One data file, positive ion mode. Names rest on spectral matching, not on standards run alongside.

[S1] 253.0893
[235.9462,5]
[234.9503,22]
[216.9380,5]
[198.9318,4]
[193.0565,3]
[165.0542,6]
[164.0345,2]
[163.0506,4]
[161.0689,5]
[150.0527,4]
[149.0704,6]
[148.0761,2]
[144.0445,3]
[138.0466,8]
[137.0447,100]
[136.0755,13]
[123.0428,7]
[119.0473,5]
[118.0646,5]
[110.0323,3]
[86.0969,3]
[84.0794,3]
No annotation. RT 57 s.

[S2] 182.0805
[147.0434,6] C9H7O2+ (H2O + NH3 lost)
[138.0544,3]
[137.0779,4]
[136.0748,78] C8H10NO+ tyrosine immonium
[136.0215,3]
[124.0491,2]
[123.0436,49] C7H7O2+ (C2H5NO lost)
[121.0638,2] C8H9O+ (CH3NO2 lost)
[120.0519,5]
[119.0488,67] C8H7O+ (CH5NO2 lost)
[118.0643,7] C8H8N+ (CH2O2 + H2O lost)
[117.0577,3]
[109.0641,5] C7H9O+ (piece *Cc1ccc(O)cc1)
[107.0489,21] C7H7O+ hydroxybenzyl
[105.0446,12]
[103.0533,5] C8H7+ (CH5NO3 lost)
[96.0473,4]
[95.0496,41] C6H7O+ (piece *c1ccc(O)cc1)
[92.0575,6]
[91.0546,100] C7H7+ benzyl/tropylium
[77.0407,2]
Tyrosine, C9H11NO3, [M+H]+, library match (level 2). SMILES NC(Cc1ccc(O)cc1)C(=O)O. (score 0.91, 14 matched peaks). RT 26 s.

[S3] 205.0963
[188.0698,15] C11H10NO2+ (NH3 lost)
[170.0595,19] C11H8NO+ (H2O + NH3 lost)
[160.0757,3]
[159.0910,18] C10H11N2+ tryptophan immonium
[155.0602,6]
[147.0620,7]
[146.0595,92] C9H8NO+ (C2H5NO lost)
[145.0826,4]
[144.0800,47] C10H10N+ (CH3NO2 lost)
[143.0721,45] C10H9N+•
[142.0645,23] C10H8N+ (CH5NO2 lost)
[132.0806,32] C9H10N+ (piece *Cc1c[nH]c2ccccc12)
[131.0692,2]
[130.0648,21] C9H8N+ indolylmethyl (quinolinium)
[119.0682,7]
[118.0647,100] C8H8N+ (piece *c1c[nH]c2ccccc12)
[117.0583,14]
[116.0584,3]
[115.0535,18] C9H7+ (C2H6N2O2 lost)
[91.0545,7] C7H7+
Level 2: Tryptophan | C11H12N2O2 | [M+H]+ | NC(Cc1c[nH]c2ccccc12)C(=O)O. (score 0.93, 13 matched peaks). RT 184 s.

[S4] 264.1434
[246.1353,8]
[234.9492,3]
[228.1223,20] C11H18NO4+ (2 H2O lost)
[218.1357,5]
[201.1298,11]
[200.1274,100] C10H18NO3+ (CH2O2 + H2O lost)
[197.0543,5]
[183.1179,3]
[182.1167,27] C10H16NO2+ (CH6O4 lost)
[140.1053,5]
[136.0396,3]
[132.1003,3]
[132.0617,4]
[131.0577,28]
[128.1060,11] C7H14NO+
[126.0550,5] C6H8NO2+
[114.0533,6]
[108.0421,3]
[98.0967,7] C6H12N+
[88.0390,6] C3H6NO2+
[87.0310,9]
[86.0969,9] C5H12N+
Ion C11H22NO6+, likely [M+H]+ of C11H21NO6; structure open. Estimated probability 0.99. RT 45 s.
Structure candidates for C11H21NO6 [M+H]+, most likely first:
- CC(C)CC(NCC(=O)C(O)C(O)CO)C(=O)O (0.19)
- CC(C)CC(NCC1(O)OCC(O)C1O)C(=O)O (in silico) (0.16)
- none of these (0.65)

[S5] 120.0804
[120.0795,15]
[118.0646,9]
[106.0472,9]
[105.0442,71]
[104.0574,7]
[103.0540,100] C8H7+ (NH3 lost)
[102.0478,8]
[95.0494,24]
[91.0543,51] C7H7+ (CH3N lost)
[78.0437,3]
[77.0396,29]
Composition C8H10N+; not identified further. Possibly formed in the source. Estimated probability 0.96. RT 71 s.

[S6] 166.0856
[121.0837,8]
[120.0802,100]
[107.0487,2]
[105.0445,12]
[104.0574,6]
[103.0540,76] C8H7+ (CH5NO2 lost)
[95.0494,4] C6H7O+ (C3H5NO lost)
[93.0701,6] C7H9+ (piece *Cc1ccccc1)
[91.0544,8] C7H7+ benzyl/tropylium
[79.0549,5] C6H7+ (piece *c1ccccc1)
[77.0393,5]
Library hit: Phenylalanine; C9H11NO2; [M+H]+; NC(Cc1ccccc1)C(=O)O. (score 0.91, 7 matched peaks). RT 71 s.

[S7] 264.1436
[246.1303,11]
[234.9518,10]
[228.1201,16]
[218.1386,6] C10H20NO4+ (CH2O2 lost)
[200.1265,100] C10H18NO3+ (CH2O2 + H2O lost)
[183.1238,6]
[182.1175,16] C10H16NO2+ (CH6O4 lost)
[154.0486,8]
[152.0554,12] C4H10NO5+
[131.0561,25]
[128.1044,12]
[120.0800,44]
[87.0313,11]
[86.0982,7]
[84.0847,5]
Ion C11H22NO6+, likely [M+H]+ of C11H21NO6; structure open. Estimated probability 0.94. RT 78 s.
Structure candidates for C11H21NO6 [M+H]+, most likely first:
- CC(C)CC(NCC(=O)C(O)C(O)CO)C(=O)O (0.19)
- CC(C)CC(NCC1(O)OCC(O)C1O)C(=O)O (in silico) (0.16)
- none of these (0.65)

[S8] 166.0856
[142.9837,5]
[121.0833,7]
[120.0799,100]
[119.0739,2]
[118.0651,3] C8H8N+ (CH4O2 lost)
[105.0453,12]
[104.0566,8]
[103.0541,77] C8H7+ (CH5NO2 lost)
[102.9697,4]
[95.0489,5] C6H7O+ (C3H5NO lost)
[93.0706,5]
[91.0548,7] C7H7+ benzyl/tropylium
[84.9587,10]
[79.0544,6] C6H7+ (piece *c1ccccc1)
[77.0384,4]
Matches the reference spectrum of Phenylalanine. Formula C9H11NO2, ion [M+H]+, structure NC(Cc1ccccc1)C(=O)O. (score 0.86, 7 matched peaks). RT 102 s.

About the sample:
Species: Mus musculus
Mass spectrometer: maXis
Preparation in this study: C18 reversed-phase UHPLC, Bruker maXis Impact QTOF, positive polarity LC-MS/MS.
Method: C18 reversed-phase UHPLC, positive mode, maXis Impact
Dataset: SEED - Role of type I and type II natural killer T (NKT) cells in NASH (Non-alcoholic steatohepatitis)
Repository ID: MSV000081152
